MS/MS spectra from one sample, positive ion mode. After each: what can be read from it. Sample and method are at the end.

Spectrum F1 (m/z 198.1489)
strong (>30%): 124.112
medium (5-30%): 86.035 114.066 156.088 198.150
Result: Ion formula C11H20NO2+; adduct and structure open. RT = 2.2 min

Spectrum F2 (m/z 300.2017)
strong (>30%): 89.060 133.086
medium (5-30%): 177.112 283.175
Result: Hexaethylene glycol, OCCOCCOCCOCCOCCOCCO; C12H26O7, [M+NH4]+. No standard was run. Class: Organooxygen compounds. RT = 2.2 min.
Chance of each structure for C12H26O7 [M+NH4]+: 94% Hexaethylene glycol, OCCOCCOCCOCCOCCOCCO; 6% something else

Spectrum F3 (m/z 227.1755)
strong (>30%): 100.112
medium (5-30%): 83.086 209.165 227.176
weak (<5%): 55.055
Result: Ion formula C12H23N2O2+; adduct and structure open. RT = 2.3 min

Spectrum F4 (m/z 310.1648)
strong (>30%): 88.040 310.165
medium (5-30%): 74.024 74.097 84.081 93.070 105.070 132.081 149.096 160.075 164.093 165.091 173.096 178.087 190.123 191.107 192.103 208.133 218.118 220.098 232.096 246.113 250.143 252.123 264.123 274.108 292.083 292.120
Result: Peaks explained: 252.123 C13H18NO4+, 192.103 C11H14NO2+, 88.040 C3H6NO2+, 74.097 C4H12N+. Ion formula C16H24NO5+; adduct and structure open. RT = 2.1 min

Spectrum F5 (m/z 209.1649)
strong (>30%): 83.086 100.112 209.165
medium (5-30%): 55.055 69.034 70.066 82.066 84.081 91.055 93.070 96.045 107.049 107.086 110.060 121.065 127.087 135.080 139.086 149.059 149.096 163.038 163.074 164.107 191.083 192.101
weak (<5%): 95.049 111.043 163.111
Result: Peaks explained: 100.112 C6H14N+, 83.086 C6H11+. Ion formula C12H21N2O+; adduct and structure open. RT = 2.2 min

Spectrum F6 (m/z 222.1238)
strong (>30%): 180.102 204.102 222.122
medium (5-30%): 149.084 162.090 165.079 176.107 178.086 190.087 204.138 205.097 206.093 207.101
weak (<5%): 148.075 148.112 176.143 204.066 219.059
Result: No confident match or formula. RT = 2.1 min

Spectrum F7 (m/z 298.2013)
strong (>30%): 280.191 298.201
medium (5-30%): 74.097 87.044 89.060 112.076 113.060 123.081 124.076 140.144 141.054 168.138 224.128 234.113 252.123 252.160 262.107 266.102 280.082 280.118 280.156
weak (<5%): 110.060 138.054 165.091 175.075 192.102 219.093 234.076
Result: Peaks explained: 280.191 C16H26NO3+, 140.144 C9H18N+, 74.097 C4H12N+. Ion formula C16H28NO4+; adduct and structure open. RT = 2.3 min

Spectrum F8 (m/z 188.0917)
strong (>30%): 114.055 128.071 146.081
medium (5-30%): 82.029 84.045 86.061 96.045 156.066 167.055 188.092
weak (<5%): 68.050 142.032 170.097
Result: Ion formula C8H14NO4+; adduct and structure open. Class: Organooxygen compounds. RT = 2.1 min

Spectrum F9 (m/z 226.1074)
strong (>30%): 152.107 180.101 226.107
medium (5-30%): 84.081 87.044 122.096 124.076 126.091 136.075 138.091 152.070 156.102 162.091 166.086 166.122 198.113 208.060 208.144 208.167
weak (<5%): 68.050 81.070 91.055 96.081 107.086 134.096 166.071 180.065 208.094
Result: Main product ions: 152.107 C9H14NO+, 84.081 C5H10N+. Ion formula C11H16NO4+; adduct and structure open. RT = 2.1 min

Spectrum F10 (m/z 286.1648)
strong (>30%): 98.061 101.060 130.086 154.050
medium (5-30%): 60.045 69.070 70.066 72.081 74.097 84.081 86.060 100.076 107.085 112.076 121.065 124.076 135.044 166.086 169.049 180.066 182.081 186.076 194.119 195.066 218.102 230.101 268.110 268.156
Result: Ion formula C14H24NO5+; adduct and structure open. RT = 2.1 min

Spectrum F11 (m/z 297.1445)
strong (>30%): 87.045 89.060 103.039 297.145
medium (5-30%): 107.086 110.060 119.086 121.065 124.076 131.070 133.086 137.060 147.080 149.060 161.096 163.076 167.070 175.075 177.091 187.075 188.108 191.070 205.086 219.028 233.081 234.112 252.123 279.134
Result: Ion formula C14H21N2O5+; adduct and structure open. RT = 2.2 min

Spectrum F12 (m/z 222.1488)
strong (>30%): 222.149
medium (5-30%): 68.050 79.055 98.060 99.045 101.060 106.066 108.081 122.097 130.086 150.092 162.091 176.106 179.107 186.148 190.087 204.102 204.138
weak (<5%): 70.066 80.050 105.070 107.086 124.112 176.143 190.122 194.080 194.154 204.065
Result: Fragment formulas: 150.092 C9H12NO+, 130.086 C6H12NO2+, 122.097 C8H12N+, 108.081 C7H10N+, 101.060 C5H9O2+, 68.050 C4H6N+. Ion formula C13H20NO2+; adduct and structure open. RT = 2.3 min

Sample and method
Source given for the study: environmental samples
Mass spectrometer: Q Exactive HF
Preparation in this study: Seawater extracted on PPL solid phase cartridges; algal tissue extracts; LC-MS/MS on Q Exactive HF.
This injection: material: seawater dissolved organic matter; extract: PPL solid phase extraction; setting: kelp forest site 1; water position: Mid_water
Title: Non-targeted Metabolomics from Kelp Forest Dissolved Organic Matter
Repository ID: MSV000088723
